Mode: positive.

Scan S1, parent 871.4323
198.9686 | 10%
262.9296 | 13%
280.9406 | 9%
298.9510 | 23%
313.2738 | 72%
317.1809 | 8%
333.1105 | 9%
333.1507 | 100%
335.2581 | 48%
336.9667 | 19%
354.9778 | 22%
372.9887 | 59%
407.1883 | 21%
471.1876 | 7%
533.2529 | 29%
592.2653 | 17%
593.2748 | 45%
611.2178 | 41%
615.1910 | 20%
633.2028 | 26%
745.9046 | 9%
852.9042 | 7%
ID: No annotation. Eluted at 508 s.

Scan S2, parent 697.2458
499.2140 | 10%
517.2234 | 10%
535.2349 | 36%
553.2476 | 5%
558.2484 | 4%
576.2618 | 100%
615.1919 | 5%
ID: No annotation. Eluted at 513 s.

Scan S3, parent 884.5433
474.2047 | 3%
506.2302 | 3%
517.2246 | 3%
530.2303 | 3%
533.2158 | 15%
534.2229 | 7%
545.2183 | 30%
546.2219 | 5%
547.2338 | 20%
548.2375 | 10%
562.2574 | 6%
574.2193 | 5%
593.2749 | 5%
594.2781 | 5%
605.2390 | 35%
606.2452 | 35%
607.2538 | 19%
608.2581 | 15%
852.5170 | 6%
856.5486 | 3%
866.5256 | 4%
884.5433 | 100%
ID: No confident match or formula. Eluted at 483 s.

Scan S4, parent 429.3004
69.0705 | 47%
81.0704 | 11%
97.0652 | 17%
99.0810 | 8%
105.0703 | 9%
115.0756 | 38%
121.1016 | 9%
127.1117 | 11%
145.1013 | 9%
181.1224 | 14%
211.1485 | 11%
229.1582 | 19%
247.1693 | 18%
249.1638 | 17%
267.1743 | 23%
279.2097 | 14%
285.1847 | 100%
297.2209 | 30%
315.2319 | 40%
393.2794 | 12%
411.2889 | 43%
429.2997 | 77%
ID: Ion formula C27H41O4+; adduct and structure open. Estimated probability 1.00. Eluted at 407 s.
Peak formulas, by exact mass: 69.0705 C5H9+ | 81.0704 C6H9+ | 97.0652 C6H9O+ | 99.0810 C6H11O+ | 105.0703 C8H9+ | 115.0756 C6H11O2+ | 121.1016 C9H13+ | 127.1117 C8H15O+ | 145.1013 C11H13+ | 181.1224 C11H17O2+ | 211.1485 C16H19+ | 229.1582 C16H21O+ | 247.1693 C16H23O2+ | 267.1743 C19H23O+ | 285.1847 C19H25O2+ | 297.2209 C21H29O+ | 315.2319 C21H31O2+ | 393.2794 C27H37O2+ (loss of 2 H2O) | 411.2889 C27H39O3+ (loss of H2O) | 429.2997 C27H41O4+ precursor

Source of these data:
Organism: Rohdea japonica
Acquired on: Orbitrap Fusion
Material: leaf
Setting: botanical garden, adult live plants
Data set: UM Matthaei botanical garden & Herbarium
